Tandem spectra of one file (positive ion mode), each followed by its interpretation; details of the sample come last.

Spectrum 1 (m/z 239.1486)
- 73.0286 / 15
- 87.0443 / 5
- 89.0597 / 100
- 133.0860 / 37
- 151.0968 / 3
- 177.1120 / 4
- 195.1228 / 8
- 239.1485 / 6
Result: Composition C10H23O6+; not identified further. Eluted at 4.4 min.
Annotated peaks: 73.0286: C3H5O2+ loss of C7H18O4 | 87.0443: C4H7O2+ loss of C6H16O4 | 89.0597: C4H9O2+ loss of C6H14O4 | 133.0860: C6H13O3+ loss of C4H10O3 | 195.1228: C8H19O5+ loss of C2H4O | 239.1485: C10H23O6+ (precursor)

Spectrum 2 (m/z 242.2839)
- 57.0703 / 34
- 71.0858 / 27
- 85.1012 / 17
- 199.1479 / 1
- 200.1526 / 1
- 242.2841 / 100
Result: Composition C16H36N+; not identified further. Likely class: Organonitrogen compounds. Eluted at 4.6 min.
Annotated peaks: 57.0703: C4H9+ loss of C12H27N | 71.0858: C5H11+ loss of C11H25N | 85.1012: C6H13+ loss of C10H23N | 242.2841: C16H36N+ (precursor)

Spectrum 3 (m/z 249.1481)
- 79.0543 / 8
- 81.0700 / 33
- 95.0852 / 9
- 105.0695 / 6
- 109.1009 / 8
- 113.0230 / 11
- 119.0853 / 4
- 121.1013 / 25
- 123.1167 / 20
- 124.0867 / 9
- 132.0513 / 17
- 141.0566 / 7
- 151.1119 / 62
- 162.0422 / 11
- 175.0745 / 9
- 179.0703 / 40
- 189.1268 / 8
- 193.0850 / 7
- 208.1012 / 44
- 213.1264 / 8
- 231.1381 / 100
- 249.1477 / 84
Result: Composition C15H21O3+; not identified further. Eluted at 3.9 min.
Annotated peaks: 79.0543: C6H7+ loss of C9H14O3 | 81.0700: C6H9+ loss of C9H12O3 | 95.0852: C7H11+ loss of C8H10O3 | 105.0695: C8H9+ loss of C7H12O3 | 109.1009: C8H13+ loss of C7H8O3 | 113.0230: C5H5O3+ loss of C10H16 | 121.1013: C9H13+ loss of C6H8O3 | 123.1167: C9H15+ loss of C6H6O3 | 151.1119: C10H15O+ loss of C5H6O2 | 175.0745: C11H11O2+ loss of C4H10O | 179.0703: C10H11O3+ loss of C5H10 | 189.1268: C13H17O+ loss of C2H4O2 | 193.0850: C11H13O3+ loss of C4H8 | 213.1264: C15H17O+ loss of 2 H2O | 231.1381: C15H19O2+ loss of H2O | 249.1477: C15H21O3+ (precursor)

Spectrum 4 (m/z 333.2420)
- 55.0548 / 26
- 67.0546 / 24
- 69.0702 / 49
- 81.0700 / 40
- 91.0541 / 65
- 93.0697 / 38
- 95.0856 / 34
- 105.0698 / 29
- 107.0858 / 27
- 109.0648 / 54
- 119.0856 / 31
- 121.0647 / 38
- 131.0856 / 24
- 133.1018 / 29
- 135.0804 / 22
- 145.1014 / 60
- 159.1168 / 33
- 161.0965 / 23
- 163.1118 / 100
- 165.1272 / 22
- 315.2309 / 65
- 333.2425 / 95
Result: Composition C21H33O3+; not identified further. Eluted at 4.5 min.
Annotated peaks: 55.0548: C4H7+ | 67.0546: C5H7+ | 69.0702: C5H9+ | 81.0700: C6H9+ | 91.0541: C7H7+ | 93.0697: C7H9+ | 95.0856: C7H11+ | 105.0698: C8H9+ | 107.0858: C8H11+ | 109.0648: C7H9O+ | 119.0856: C9H11+ | 121.0647: C8H9O+ | 131.0856: C10H11+ | 133.1018: C10H13+ | 135.0804: C9H11O+ loss of C12H22O2 | 145.1014: C11H13+ loss of C10H20O3 | 159.1168: C12H15+ loss of C9H18O3 | 161.0965: C11H13O+ loss of C10H20O2 | 163.1118: C11H15O+ loss of C10H18O2 | 165.1272: C11H17O+ loss of C10H16O2 | 315.2309: C21H31O2+ loss of H2O | 333.2425: C21H33O3+ (precursor)

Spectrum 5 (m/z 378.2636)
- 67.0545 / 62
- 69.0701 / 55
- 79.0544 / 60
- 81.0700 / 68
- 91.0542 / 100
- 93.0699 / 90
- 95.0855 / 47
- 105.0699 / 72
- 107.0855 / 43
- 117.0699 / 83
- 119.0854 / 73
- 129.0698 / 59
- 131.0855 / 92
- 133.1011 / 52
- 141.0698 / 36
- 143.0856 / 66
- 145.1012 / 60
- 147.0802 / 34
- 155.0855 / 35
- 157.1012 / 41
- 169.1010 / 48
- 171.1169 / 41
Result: Composition C22H36NO4+; not identified further. Eluted at 4.1 min.
Annotated peaks: 67.0545: C5H7+ | 69.0701: C5H9+ | 79.0544: C6H7+ | 81.0700: C6H9+ | 91.0542: C7H7+ | 93.0699: C7H9+ | 95.0855: C7H11+ | 105.0699: C8H9+ | 107.0855: C8H11+ | 117.0699: C9H9+ | 119.0854: C9H11+ | 129.0698: C10H9+ | 131.0855: C10H11+ | 133.1011: C10H13+ | 141.0698: C11H9+ | 143.0856: C11H11+ | 145.1012: C11H13+ | 147.0802: C10H11O+ | 155.0855: C12H11+ | 157.1012: C12H13+ | 169.1010: C13H13+ | 171.1169: C13H15+

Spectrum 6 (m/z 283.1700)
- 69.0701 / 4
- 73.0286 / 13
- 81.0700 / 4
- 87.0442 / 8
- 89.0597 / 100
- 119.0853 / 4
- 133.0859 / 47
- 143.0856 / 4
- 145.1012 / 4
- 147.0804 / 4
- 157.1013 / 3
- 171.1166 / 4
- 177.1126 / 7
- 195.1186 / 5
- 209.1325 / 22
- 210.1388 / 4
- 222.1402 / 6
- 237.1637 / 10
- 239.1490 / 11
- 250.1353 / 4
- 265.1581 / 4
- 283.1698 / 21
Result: Composition C19H23O2+; not identified further. Eluted at 4.3 min.
Annotated peaks: 73.0286: C3H5O2+ | 81.0700: C6H9+ | 87.0442: C4H7O2+ loss of C15H16 | 119.0853: C9H11+ loss of C10H12O2 | 147.0804: C10H11O+ loss of C9H12O | 171.1166: C13H15+ loss of C6H8O2 | 209.1325: C16H17+ loss of C3H6O2 | 237.1637: C18H21+ loss of CH2O2 | 283.1698: C19H23O2+ (precursor)

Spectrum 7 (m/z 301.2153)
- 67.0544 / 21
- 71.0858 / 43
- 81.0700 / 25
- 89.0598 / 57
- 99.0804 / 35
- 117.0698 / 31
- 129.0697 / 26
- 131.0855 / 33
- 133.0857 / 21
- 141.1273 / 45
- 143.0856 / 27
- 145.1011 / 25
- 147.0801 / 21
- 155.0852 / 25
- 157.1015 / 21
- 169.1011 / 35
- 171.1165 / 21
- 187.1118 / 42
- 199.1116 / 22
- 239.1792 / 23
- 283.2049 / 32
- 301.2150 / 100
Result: Composition C20H29O2+; not identified further. Eluted at 4.0 min.
Annotated peaks: 67.0544: C5H7+ | 71.0858: C5H11+ | 81.0700: C6H9+ | 99.0804: C6H11O+ | 117.0698: C9H9+ loss of C11H20O2 | 129.0697: C10H9+ loss of C10H20O2 | 131.0855: C10H11+ loss of C10H18O2 | 141.1273: C9H17O+ loss of C11H12O | 143.0856: C11H11+ loss of C9H18O2 | 145.1011: C11H13+ loss of C9H16O2 | 147.0801: C10H11O+ loss of C10H18O | 155.0852: C12H11+ loss of C8H18O2 | 157.1015: C12H13+ loss of C8H16O2 | 169.1011: C13H13+ loss of C7H16O2 | 171.1165: C13H15+ loss of C7H14O2 | 187.1118: C13H15O+ loss of C7H14O | 199.1116: C14H15O+ loss of C6H14O | 239.1792: C18H23+ loss of C2H6O2 | 283.2049: C20H27O+ loss of H2O | 301.2150: C20H29O2+ (precursor)

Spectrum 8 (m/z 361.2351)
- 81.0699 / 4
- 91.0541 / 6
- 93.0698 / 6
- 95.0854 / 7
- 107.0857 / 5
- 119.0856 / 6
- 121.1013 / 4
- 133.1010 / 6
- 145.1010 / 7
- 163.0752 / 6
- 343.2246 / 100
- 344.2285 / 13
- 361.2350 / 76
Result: C20H34NaO4+; most likely C20H34O4 as [M+Na]+. No structure assigned. Eluted at 4.4 min.
Annotated peaks: 81.0699: C6H9+ | 91.0541: C7H7+ | 93.0698: C7H9+ | 95.0854: C7H11+ | 107.0857: C8H11+ | 119.0856: C9H11+ | 121.1013: C9H13+ | 133.1010: C10H13+ | 145.1010: C11H13+ | 163.0752: C10H11O2+ loss of C10H23NaO2 | 343.2246: C20H32NaO3+ loss of H2O | 361.2350: C20H34NaO4+ (precursor)

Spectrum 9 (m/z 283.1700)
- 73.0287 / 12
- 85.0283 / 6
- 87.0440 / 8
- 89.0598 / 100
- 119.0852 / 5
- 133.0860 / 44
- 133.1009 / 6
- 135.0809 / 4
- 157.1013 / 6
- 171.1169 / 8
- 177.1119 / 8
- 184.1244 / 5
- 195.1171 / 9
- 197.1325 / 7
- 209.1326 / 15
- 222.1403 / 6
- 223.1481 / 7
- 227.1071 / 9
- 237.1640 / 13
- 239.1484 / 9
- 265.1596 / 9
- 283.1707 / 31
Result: Composition C19H23O2+; not identified further. Eluted at 3.7 min.
Annotated peaks: 73.0287: C3H5O2+ | 85.0283: C4H5O2+ loss of C15H18 | 87.0440: C4H7O2+ loss of C15H16 | 119.0852: C9H11+ loss of C10H12O2 | 133.1009: C10H13+ loss of C9H10O2 | 135.0809: C9H11O+ loss of C10H12O | 157.1013: C12H13+ loss of C7H10O2 | 171.1169: C13H15+ loss of C6H8O2 | 195.1171: C15H15+ loss of C4H8O2 | 197.1325: C15H17+ loss of C4H6O2 | 209.1326: C16H17+ loss of C3H6O2 | 223.1481: C17H19+ loss of C2H4O2 | 227.1071: C15H15O2+ loss of C4H8 | 237.1640: C18H21+ loss of CH2O2 | 265.1596: C19H21O+ loss of H2O | 283.1707: C19H23O2+ (precursor)

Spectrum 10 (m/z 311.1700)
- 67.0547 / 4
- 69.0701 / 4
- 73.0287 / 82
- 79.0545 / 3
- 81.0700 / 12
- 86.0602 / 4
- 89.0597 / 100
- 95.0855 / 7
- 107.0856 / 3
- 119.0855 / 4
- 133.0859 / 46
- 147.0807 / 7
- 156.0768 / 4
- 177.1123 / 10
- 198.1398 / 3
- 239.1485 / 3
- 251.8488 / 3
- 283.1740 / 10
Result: C13H27O8+; most likely C13H26O8 as [M+H]+. No structure assigned. Likely class: Carboxylic acids and derivatives. Eluted at 3.9 min.
Annotated peaks: 73.0287: C3H5O2+ | 81.0700: C6H9+ | 89.0597: C4H9O2+ | 95.0855: C7H11+ | 119.0855: C9H11+ loss of C4H16O8 | 133.0859: C6H13O3+ loss of C7H14O5 | 147.0807: C10H11O+ loss of C3H16O7 | 177.1123: C8H17O4+ loss of C5H10O4 | 283.1740: C12H27O7+ loss of CO
Possible structures for C13H26O8 [M+H]+ (probability): O=COCCOCCOCCOCCOCCOCCO 56% | O=C(O)CCOCCOCCOCCOCCOCCO 3% | not listed 41%

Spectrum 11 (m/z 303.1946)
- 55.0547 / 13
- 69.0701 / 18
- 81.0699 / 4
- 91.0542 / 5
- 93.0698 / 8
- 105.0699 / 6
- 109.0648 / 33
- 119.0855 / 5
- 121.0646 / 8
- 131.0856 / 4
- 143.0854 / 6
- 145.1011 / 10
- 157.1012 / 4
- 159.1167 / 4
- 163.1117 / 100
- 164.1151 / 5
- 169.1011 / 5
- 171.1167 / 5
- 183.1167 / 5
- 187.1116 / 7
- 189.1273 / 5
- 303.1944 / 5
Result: Composition C19H27O3+; not identified further. Eluted at 4.6 min.
Annotated peaks: 55.0547: C4H7+ | 69.0701: C5H9+ | 91.0542: C7H7+ | 93.0698: C7H9+ | 105.0699: C8H9+ loss of C11H18O3 | 109.0648: C7H9O+ loss of C12H18O2 | 119.0855: C9H11+ loss of C10H16O3 | 121.0646: C8H9O+ loss of C11H18O2 | 131.0856: C10H11+ loss of C9H16O3 | 143.0854: C11H11+ loss of C8H16O3 | 145.1011: C11H13+ loss of C8H14O3 | 163.1117: C11H15O+ loss of C8H12O2 | 169.1011: C13H13+ loss of C6H14O3 | 171.1167: C13H15+ loss of C6H12O3 | 183.1167: C14H15+ loss of C5H12O3 | 187.1116: C13H15O+ loss of C6H12O2 | 189.1273: C13H17O+ loss of C6H10O2 | 303.1944: C19H27O3+ (precursor)

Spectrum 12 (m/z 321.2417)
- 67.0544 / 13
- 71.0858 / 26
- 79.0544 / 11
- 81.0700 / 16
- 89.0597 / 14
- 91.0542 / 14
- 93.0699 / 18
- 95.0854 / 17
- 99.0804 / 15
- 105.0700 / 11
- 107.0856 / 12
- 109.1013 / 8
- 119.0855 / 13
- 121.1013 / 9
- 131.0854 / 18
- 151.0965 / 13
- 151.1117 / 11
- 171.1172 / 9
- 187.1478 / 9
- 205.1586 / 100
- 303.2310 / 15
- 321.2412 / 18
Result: C20H33O3+; most likely C20H32O3 as [M+H]+. No structure assigned. Eluted at 4.7 min.
Annotated peaks: 67.0544: C5H7+ | 71.0858: C5H11+ | 79.0544: C6H7+ | 81.0700: C6H9+ | 91.0542: C7H7+ | 93.0699: C7H9+ | 95.0854: C7H11+ | 99.0804: C6H11O+ | 105.0700: C8H9+ | 107.0856: C8H11+ | 109.1013: C8H13+ | 119.0855: C9H11+ | 121.1013: C9H13+ | 131.0854: C10H11+ loss of C10H22O3 | 151.1117: C10H15O+ loss of C10H18O2 | 171.1172: C13H15+ loss of C7H18O3 | 187.1478: C14H19+ loss of C6H14O3 | 205.1586: C14H21O+ loss of C6H12O2 | 303.2310: C20H31O2+ loss of H2O | 321.2412: C20H33O3+ (precursor)

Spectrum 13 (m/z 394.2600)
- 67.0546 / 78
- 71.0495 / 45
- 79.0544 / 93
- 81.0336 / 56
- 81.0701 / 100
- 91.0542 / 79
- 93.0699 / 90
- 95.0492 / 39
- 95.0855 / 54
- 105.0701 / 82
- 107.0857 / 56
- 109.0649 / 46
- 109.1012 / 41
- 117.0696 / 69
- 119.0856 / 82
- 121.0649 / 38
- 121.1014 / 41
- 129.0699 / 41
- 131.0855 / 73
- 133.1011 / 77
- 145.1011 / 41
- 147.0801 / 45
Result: Level 3: related to the [M+NH4]+ ion of 7-hydroxy-1,4a-dimethyl-9-oxo-7-propan-2-yl-2,3,4,4b,5,6,10,10a-octahydrophenanthrene-1-carboxylic acid, CC(C)C1(O)C=C2C(=O)CC3C(C)(C(=O)O)CCCC3(C)C2CC1, with +C2H2O (+42.0106 Da). Likely C22H32O5, observed as [M+NH4]+. The formula is firmer than the structure. Eluted at 3.9 min.
Annotated peaks: 67.0546: C5H7+ | 71.0495: C4H7O+ | 79.0544: C6H7+ | 81.0701: C6H9+ | 91.0542: C7H7+ | 93.0699: C7H9+ | 95.0492: C6H7O+ | 95.0855: C7H11+ | 105.0701: C8H9+ | 107.0857: C8H11+ | 109.0649: C7H9O+ | 109.1012: C8H13+ | 117.0696: C9H9+ | 119.0856: C9H11+ | 121.0649: C8H9O+ | 121.1014: C9H13+ | 129.0699: C10H9+ | 131.0855: C10H11+ | 133.1011: C10H13+ | 145.1011: C11H13+ | 147.0801: C10H11O+

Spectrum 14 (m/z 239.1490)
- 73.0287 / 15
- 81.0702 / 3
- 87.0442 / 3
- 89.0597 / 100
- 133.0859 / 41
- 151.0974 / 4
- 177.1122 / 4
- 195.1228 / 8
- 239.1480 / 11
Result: Composition C10H23O6+; not identified further. Eluted at 4.3 min.
Annotated peaks: 73.0287: C3H5O2+ loss of C7H18O4 | 89.0597: C4H9O2+ loss of C6H14O4 | 133.0859: C6H13O3+ loss of C4H10O3 | 195.1228: C8H19O5+ loss of C2H4O | 239.1480: C10H23O6+ (precursor)

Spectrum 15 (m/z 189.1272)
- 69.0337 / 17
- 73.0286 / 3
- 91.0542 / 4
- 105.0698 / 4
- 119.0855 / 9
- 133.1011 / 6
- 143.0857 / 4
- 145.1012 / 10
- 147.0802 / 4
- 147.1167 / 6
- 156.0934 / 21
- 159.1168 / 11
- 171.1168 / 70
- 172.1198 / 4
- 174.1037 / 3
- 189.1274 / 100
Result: Composition C13H17O+; not identified further. Eluted at 4.1 min.
Annotated peaks: 69.0337: C4H5O+ loss of C9H12 | 91.0542: C7H7+ loss of C6H10O | 105.0698: C8H9+ loss of C5H8O | 119.0855: C9H11+ loss of C4H6O | 133.1011: C10H13+ loss of C3H4O | 143.0857: C11H11+ loss of C2H6O | 145.1012: C11H13+ loss of C2H4O | 147.0802: C10H11O+ loss of C3H6 | 147.1167: C11H15+ loss of C2H2O | 156.0934: C12H12+• | 159.1168: C12H15+ loss of CH2O | 171.1168: C13H15+ loss of H2O | 189.1274: C13H17O+ (precursor)

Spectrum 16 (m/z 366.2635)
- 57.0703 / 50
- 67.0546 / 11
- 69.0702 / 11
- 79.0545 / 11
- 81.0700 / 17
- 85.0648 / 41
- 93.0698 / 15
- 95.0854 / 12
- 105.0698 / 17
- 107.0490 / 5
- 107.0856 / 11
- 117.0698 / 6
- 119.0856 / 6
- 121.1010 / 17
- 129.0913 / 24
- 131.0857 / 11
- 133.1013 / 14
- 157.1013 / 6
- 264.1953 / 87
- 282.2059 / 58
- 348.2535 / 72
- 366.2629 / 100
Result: C21H36NO4+; most likely C21H35NO4 as [M+H]+. No structure assigned. Eluted at 4.2 min.
Annotated peaks: 57.0703: C4H9+ | 67.0546: C5H7+ | 69.0702: C5H9+ | 79.0545: C6H7+ | 81.0700: C6H9+ | 85.0648: C5H9O+ | 93.0698: C7H9+ | 95.0854: C7H11+ | 105.0698: C8H9+ | 107.0490: C7H7O+ | 107.0856: C8H11+ | 117.0698: C9H9+ | 119.0856: C9H11+ | 121.1010: C9H13+ | 129.0913: C7H13O2+ | 131.0857: C10H11+ | 133.1013: C10H13+ | 157.1013: C12H13+ | 264.1953: C16H26NO2+ loss of C5H10O2 | 282.2059: C16H28NO3+ loss of C5H8O | 348.2535: C21H34NO3+ loss of H2O | 366.2629: C21H36NO4+ (precursor)

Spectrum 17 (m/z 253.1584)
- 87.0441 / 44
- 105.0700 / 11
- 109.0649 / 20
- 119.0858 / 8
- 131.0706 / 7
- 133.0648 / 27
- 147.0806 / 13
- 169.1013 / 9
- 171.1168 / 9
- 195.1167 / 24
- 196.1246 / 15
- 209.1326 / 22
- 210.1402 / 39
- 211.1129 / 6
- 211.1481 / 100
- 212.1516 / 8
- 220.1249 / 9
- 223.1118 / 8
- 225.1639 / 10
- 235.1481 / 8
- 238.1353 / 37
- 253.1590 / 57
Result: Composition C18H21O+; not identified further. Eluted at 3.8 min.
Annotated peaks: 105.0700: C8H9+ loss of C10H12O | 109.0649: C7H9O+ loss of C11H12 | 119.0858: C9H11+ loss of C9H10O | 133.0648: C9H9O+ loss of C9H12 | 147.0806: C10H11O+ loss of C8H10 | 169.1013: C13H13+ loss of C5H8O | 171.1168: C13H15+ loss of C5H6O | 195.1167: C15H15+ loss of C3H6O | 196.1246: C15H16+• | 209.1326: C16H17+ loss of C2H4O | 210.1402: C16H18+• | 211.1129: C15H15O+ loss of C3H6 | 211.1481: C16H19+ loss of C2H2O | 223.1118: C16H15O+ loss of C2H6 | 225.1639: C17H21+ loss of CO | 235.1481: C18H19+ loss of H2O | 238.1353: C17H18O+• | 253.1590: C18H21O+ (precursor)

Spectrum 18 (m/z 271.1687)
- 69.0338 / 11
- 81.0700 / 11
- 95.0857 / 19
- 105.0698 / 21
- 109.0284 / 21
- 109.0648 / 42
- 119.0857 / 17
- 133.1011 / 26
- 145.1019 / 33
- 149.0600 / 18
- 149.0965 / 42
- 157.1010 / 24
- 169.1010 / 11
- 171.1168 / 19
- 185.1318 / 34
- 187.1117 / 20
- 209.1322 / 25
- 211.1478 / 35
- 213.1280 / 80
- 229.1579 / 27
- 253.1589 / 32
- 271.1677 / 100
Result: Composition C18H23O2+; not identified further. Eluted at 4.2 min.
Annotated peaks: 69.0338: C4H5O+ | 81.0700: C6H9+ loss of C12H14O2 | 95.0857: C7H11+ loss of C11H12O2 | 105.0698: C8H9+ loss of C10H14O2 | 109.0284: C6H5O2+ loss of C12H18 | 109.0648: C7H9O+ loss of C11H14O | 119.0857: C9H11+ loss of C9H12O2 | 133.1011: C10H13+ loss of C8H10O2 | 145.1019: C11H13+ loss of C7H10O2 | 149.0600: C9H9O2+ loss of C9H14 | 149.0965: C10H13O+ loss of C8H10O | 157.1010: C12H13+ loss of C6H10O2 | 169.1010: C13H13+ loss of C5H10O2 | 171.1168: C13H15+ loss of C5H8O2 | 185.1318: C14H17+ loss of C4H6O2 | 187.1117: C13H15O+ loss of C5H8O | 209.1322: C16H17+ loss of C2H6O2 | 211.1478: C16H19+ loss of C2H4O2 | 213.1280: C15H17O+ loss of C3H6O | 229.1579: C16H21O+ loss of C2H2O | 253.1589: C18H21O+ loss of H2O | 271.1677: C18H23O2+ (precursor)

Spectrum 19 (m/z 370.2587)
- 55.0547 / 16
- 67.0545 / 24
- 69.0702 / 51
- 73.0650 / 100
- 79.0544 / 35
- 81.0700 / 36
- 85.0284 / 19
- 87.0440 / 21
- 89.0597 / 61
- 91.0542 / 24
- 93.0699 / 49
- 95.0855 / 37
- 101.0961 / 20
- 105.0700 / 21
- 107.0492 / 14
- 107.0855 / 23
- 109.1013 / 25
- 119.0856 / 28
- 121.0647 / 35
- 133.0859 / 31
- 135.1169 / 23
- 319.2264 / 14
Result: C20H36NO5+; most likely C20H32O5 as [M+NH4]+. No structure assigned. Eluted at 3.8 min.
Annotated peaks: 55.0547: C4H7+ | 67.0545: C5H7+ | 69.0702: C5H9+ | 73.0650: C4H9O+ | 79.0544: C6H7+ | 81.0700: C6H9+ | 85.0284: C4H5O2+ | 87.0440: C4H7O2+ | 91.0542: C7H7+ | 93.0699: C7H9+ | 95.0855: C7H11+ | 101.0961: C6H13O+ | 105.0700: C8H9+ | 107.0492: C7H7O+ | 107.0855: C8H11+ | 109.1013: C8H13+ | 119.0856: C9H11+ | 121.0647: C8H9O+ | 135.1169: C10H15+
Possible structures for C20H32O5 [M+NH4]+ (probability): PGI2, CCCCCC(O)C=CC1C(O)CC2OC(=CCCCC(=O)O)CC21 8% | Prostaglandin E2, CCCCCC(O)C=CC1C(O)CC(=O)C1CC=CCCCC(=O)O 5% | Thromboxane A2, CCCCCC(O)C=CC1OC2CC(O2)C1CC=CCCCC(=O)O 5% | 5-acetyl-6-formyl-9-hydroxyheptadeca-7,11-dienoic acid, CCCCCC=CCC(O)C=CC(C=O)C(CCCC(=O)O)C(C)=O 4% | not listed 78%

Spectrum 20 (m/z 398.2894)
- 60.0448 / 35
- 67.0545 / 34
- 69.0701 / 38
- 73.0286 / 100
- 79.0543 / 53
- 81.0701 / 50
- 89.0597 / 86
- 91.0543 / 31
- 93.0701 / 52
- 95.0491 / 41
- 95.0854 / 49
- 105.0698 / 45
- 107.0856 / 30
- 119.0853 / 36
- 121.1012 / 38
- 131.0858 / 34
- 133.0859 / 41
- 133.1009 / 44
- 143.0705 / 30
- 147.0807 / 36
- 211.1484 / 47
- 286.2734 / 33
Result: Composition C22H40NO5+; not identified further. Eluted at 3.7 min.
Annotated peaks: 67.0545: C5H7+ | 69.0701: C5H9+ | 73.0286: C3H5O2+ | 79.0543: C6H7+ | 81.0701: C6H9+ | 91.0543: C7H7+ | 93.0701: C7H9+ | 95.0491: C6H7O+ | 95.0854: C7H11+ | 105.0698: C8H9+ | 107.0856: C8H11+ | 119.0853: C9H11+ | 121.1012: C9H13+ | 131.0858: C10H11+ | 133.1009: C10H13+ | 143.0705: C7H11O3+ | 147.0807: C10H11O+ | 211.1484: C16H19+ loss of C6H21NO5 | 286.2734: C17H36NO2+ loss of C5H4O3

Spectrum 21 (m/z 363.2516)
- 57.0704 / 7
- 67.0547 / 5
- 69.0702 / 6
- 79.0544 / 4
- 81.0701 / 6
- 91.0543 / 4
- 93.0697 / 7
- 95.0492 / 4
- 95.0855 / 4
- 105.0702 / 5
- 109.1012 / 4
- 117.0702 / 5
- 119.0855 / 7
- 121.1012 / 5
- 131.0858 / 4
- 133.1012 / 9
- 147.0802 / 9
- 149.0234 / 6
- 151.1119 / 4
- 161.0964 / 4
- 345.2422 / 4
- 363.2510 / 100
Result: Best ion formula, uncertain: C22H35O4+. Eluted at 4.4 min.
Annotated peaks: 57.0704: C4H9+ | 67.0547: C5H7+ | 69.0702: C5H9+ | 79.0544: C6H7+ | 81.0701: C6H9+ | 91.0543: C7H7+ | 93.0697: C7H9+ | 95.0492: C6H7O+ | 95.0855: C7H11+ | 105.0702: C8H9+ | 109.1012: C8H13+ | 117.0702: C9H9+ | 119.0855: C9H11+ | 121.1012: C9H13+ | 131.0858: C10H11+ | 133.1012: C10H13+ | 147.0802: C10H11O+ | 149.0234: C8H5O3+ | 151.1119: C10H15O+ | 161.0964: C11H13O+ | 345.2422: C22H33O3+ loss of H2O | 363.2510: C22H35O4+ (precursor)

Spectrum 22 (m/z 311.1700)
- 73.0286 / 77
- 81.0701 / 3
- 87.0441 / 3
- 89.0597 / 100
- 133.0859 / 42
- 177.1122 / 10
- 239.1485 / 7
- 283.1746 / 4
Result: C13H27O8+; most likely C13H26O8 as [M+H]+. No structure assigned. Likely class: Carboxylic acids and derivatives. Eluted at 4.6 min.
Annotated peaks: 73.0286: C3H5O2+ | 89.0597: C4H9O2+ | 133.0859: C6H13O3+ loss of C7H14O5 | 177.1122: C8H17O4+ loss of C5H10O4 | 239.1485: C10H23O6+ loss of C3H4O2 | 283.1746: C12H27O7+ loss of CO
Possible structures for C13H26O8 [M+H]+ (probability): O=COCCOCCOCCOCCOCCOCCO 58% | O=C(O)CCOCCOCCOCCOCCOCCO 3% | not listed 39%

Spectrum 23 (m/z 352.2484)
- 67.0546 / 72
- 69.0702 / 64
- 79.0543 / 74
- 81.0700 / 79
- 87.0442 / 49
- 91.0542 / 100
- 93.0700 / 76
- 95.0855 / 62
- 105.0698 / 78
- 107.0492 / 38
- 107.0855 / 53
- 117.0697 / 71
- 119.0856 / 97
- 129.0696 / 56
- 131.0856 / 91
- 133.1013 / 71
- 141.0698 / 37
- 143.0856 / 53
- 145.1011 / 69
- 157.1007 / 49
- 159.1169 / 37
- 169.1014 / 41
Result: C20H34NO4+; most likely C20H30O4 as [M+NH4]+. No structure assigned. Eluted at 3.9 min.
Annotated peaks: 67.0546: C5H7+ | 69.0702: C5H9+ | 79.0543: C6H7+ | 81.0700: C6H9+ | 87.0442: C4H7O2+ | 91.0542: C7H7+ | 93.0700: C7H9+ | 95.0855: C7H11+ | 105.0698: C8H9+ | 107.0492: C7H7O+ | 107.0855: C8H11+ | 117.0697: C9H9+ | 119.0856: C9H11+ | 129.0696: C10H9+ | 131.0856: C10H11+ | 133.1013: C10H13+ | 141.0698: C11H9+ | 143.0856: C11H11+ | 145.1011: C11H13+ | 157.1007: C12H13+ loss of C8H21NO4 | 159.1169: C12H15+ loss of C8H19NO4 | 169.1014: C13H13+ loss of C7H21NO4

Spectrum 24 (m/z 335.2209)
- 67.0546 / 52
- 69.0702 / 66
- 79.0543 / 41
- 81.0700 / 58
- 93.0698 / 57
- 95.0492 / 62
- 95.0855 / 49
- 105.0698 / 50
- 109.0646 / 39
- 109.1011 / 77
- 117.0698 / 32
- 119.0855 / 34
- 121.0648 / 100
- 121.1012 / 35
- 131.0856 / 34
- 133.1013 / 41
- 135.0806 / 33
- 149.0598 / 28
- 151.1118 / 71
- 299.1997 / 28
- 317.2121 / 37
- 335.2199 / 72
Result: Composition C20H31O4+; not identified further. Eluted at 3.6 min.
Annotated peaks: 67.0546: C5H7+ | 69.0702: C5H9+ | 79.0543: C6H7+ | 81.0700: C6H9+ | 93.0698: C7H9+ | 95.0492: C6H7O+ | 95.0855: C7H11+ | 105.0698: C8H9+ | 109.0646: C7H9O+ | 109.1011: C8H13+ | 117.0698: C9H9+ | 119.0855: C9H11+ | 121.0648: C8H9O+ | 121.1012: C9H13+ | 131.0856: C10H11+ | 133.1013: C10H13+ | 135.0806: C9H11O+ | 149.0598: C9H9O2+ loss of C11H22O2 | 151.1118: C10H15O+ loss of C10H16O3 | 299.1997: C20H27O2+ loss of 2 H2O | 317.2121: C20H29O3+ loss of H2O | 335.2199: C20H31O4+ (precursor)

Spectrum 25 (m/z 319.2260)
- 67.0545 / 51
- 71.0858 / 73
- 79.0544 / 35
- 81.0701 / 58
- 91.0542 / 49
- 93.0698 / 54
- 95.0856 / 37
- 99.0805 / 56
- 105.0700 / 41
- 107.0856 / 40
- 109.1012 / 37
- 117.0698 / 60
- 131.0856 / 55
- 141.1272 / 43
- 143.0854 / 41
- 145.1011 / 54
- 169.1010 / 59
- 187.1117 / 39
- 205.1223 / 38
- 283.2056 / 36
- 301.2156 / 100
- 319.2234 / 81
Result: Unknown. Eluted at 4.0 min.

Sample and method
Source given for the study: environmental samples
MS platform: Q Exactive
Preparation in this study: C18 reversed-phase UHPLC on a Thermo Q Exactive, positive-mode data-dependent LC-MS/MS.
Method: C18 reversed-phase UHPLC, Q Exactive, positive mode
Study: EMP 500 Metabolomics
